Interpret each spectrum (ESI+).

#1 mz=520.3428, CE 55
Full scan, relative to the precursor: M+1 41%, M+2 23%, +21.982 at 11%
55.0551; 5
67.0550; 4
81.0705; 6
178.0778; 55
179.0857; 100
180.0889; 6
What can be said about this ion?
No annotation. Retention time: 989 s.

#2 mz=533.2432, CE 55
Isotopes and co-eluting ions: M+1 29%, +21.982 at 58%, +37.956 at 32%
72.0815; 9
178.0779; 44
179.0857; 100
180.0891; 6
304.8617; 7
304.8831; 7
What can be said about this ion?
Likely formula C34H32N2O4 ([M+H]+, ion C34H33N2O4+). (p = 0.92). Retention time: 989 s.
Candidates for C34H32N2O4 [M+H]+, with the chance of each: O=C(NCCCCNC(=O)OCC1c2ccccc2-c2ccccc21)OCC1c2ccccc2-c2ccccc21 (in silico): 0.23; not listed: 0.77

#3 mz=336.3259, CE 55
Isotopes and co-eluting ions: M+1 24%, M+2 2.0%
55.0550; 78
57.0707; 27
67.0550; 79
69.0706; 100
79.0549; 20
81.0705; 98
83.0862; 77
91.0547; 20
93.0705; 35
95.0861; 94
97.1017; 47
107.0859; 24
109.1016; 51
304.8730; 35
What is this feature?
Ion formula C22H42NO+; adduct and structure open. (p = 0.99). Retention time: 990 s.

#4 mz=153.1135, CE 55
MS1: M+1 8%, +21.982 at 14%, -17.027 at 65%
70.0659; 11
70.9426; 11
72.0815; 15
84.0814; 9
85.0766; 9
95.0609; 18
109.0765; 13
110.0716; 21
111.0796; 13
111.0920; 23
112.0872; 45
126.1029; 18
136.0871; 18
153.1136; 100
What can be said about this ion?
Ion formula C7H13N4+; adduct and structure open. (p = 0.99). Retention time: 991 s.

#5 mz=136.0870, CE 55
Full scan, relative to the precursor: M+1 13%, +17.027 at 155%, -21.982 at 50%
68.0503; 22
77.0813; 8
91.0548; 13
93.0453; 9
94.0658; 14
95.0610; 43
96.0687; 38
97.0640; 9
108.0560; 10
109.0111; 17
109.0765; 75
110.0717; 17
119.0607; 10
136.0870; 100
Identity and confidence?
Ion formula C7H10N3+; adduct and structure open. (p = 1.00). Retention time: 991 s.

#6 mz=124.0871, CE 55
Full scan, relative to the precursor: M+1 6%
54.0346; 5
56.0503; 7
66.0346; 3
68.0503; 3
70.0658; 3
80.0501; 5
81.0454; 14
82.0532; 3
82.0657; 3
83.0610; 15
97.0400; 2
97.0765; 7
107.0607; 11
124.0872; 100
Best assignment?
Ion formula C6H10N3+; adduct and structure open. (p = 1.00). Retention time: 992 s.

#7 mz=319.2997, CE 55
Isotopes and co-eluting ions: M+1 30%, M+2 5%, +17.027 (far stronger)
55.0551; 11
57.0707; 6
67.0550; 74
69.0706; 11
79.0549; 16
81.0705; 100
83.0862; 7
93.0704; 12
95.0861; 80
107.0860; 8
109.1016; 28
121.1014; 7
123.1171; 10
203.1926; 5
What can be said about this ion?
Ion formula C22H39O+; adduct and structure open. (p = 1.00). Retention time: 992 s.

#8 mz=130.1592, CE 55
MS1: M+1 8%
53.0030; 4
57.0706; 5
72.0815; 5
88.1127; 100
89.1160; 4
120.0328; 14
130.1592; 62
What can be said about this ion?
Ion formula C8H20N+; adduct and structure open. (p = 1.00). Retention time: 993 s.

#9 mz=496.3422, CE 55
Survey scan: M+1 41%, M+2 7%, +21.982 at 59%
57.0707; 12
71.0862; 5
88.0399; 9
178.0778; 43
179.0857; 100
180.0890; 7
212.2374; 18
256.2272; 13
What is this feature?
Likely formula C31H45NO4 ([M+H]+, ion C31H46NO4+). (p = 0.95). Retention time: 993 s.

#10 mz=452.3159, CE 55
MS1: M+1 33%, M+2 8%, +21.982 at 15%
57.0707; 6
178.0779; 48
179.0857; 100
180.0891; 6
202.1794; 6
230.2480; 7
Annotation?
Ion formula C29H42NO3+; adduct and structure open. (p = 0.94). Retention time: 994 s.

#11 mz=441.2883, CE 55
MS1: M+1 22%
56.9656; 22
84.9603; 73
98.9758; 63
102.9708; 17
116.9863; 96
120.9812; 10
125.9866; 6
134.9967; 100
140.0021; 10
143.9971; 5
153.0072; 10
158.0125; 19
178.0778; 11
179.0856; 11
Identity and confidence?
No confident match or formula. Retention time: 1000 s.

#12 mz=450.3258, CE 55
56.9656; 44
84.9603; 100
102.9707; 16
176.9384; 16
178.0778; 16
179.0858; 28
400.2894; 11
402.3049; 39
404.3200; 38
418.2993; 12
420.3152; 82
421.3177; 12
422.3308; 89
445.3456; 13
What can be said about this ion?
Unassigned. Retention time: 1001 s.

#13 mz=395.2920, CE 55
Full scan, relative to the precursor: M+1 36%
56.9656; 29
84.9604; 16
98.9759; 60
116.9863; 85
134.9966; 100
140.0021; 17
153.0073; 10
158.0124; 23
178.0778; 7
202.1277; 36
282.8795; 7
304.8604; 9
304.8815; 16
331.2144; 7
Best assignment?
Unknown. Retention time: 1002 s.

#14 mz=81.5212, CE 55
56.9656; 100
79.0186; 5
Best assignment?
Not annotated. Retention time: 1004 s.

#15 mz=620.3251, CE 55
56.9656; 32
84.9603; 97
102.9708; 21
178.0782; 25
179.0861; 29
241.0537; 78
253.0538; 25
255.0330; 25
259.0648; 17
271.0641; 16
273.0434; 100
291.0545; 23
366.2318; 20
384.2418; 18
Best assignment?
No annotation. Retention time: 1005 s.

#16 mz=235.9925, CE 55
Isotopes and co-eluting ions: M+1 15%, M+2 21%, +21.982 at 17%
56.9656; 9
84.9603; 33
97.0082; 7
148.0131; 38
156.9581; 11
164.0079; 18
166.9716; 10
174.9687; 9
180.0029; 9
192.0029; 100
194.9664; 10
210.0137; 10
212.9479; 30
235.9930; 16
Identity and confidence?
Unassigned. Retention time: 1014 s.

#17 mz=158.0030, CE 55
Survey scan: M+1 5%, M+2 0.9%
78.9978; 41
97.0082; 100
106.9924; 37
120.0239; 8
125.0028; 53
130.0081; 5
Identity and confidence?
No confident match or formula. Retention time: 1019 s.

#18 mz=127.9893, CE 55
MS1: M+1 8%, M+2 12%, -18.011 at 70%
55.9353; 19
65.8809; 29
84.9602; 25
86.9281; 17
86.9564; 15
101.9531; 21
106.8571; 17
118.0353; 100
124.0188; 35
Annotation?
Unknown. Retention time: 1023 s.

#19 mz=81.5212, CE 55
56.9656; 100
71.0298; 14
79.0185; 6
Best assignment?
No confident match or formula. Retention time: 1025 s.

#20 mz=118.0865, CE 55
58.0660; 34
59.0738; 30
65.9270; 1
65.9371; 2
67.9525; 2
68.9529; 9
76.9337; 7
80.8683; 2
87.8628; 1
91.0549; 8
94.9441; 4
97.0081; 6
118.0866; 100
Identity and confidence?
Ion formula C5H12NO2+; adduct and structure open. (p = 0.95). Retention time: 1026 s.

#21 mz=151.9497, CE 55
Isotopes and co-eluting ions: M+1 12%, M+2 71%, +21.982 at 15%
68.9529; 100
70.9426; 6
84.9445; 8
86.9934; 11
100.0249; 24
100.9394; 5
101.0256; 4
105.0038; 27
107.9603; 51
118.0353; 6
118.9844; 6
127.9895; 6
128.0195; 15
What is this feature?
Unassigned. Retention time: 1027 s.

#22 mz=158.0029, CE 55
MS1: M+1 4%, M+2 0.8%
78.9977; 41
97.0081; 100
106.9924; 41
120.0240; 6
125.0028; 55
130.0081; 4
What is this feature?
Unassigned. Retention time: 1029 s.

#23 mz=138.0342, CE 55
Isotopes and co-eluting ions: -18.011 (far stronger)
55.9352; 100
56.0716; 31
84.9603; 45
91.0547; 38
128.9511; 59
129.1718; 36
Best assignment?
No annotation. Retention time: 1031 s.

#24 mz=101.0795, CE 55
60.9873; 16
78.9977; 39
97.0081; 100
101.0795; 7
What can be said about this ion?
Not annotated. Retention time: 1032 s.

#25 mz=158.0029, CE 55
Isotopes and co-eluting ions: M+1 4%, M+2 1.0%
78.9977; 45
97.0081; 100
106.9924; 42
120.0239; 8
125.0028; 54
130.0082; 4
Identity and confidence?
No confident match or formula. Retention time: 1040 s.

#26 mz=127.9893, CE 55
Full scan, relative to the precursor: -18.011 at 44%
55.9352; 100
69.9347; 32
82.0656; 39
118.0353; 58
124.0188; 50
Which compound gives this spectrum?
Unassigned. Retention time: 1044 s.

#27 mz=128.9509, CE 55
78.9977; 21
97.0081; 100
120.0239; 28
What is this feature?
Unassigned. Retention time: 1049 s.

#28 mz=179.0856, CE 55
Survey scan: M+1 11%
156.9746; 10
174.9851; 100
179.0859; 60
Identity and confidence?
Not annotated. Retention time: 1061 s.

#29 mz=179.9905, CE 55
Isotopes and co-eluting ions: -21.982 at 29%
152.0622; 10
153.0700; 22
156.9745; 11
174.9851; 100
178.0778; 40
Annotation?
Unassigned. Retention time: 1061 s.

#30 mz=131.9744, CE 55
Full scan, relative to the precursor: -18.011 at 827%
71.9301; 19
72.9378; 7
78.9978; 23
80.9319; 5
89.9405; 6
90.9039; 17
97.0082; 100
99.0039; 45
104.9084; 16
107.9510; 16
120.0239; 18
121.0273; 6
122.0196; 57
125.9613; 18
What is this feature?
Not annotated. Retention time: 1065 s.

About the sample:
Organism: Bacteroides fragilis
Instrument: Thermo Q-Exactive HF
Run details: method: Fmoc-derivatization-LC-HRMS; time: 24 h; strain: ATCC 25285; treatment: 13C-labelled inulin tracer; material: microbial cells; sample source: Bacteroides fragilis cells
Project: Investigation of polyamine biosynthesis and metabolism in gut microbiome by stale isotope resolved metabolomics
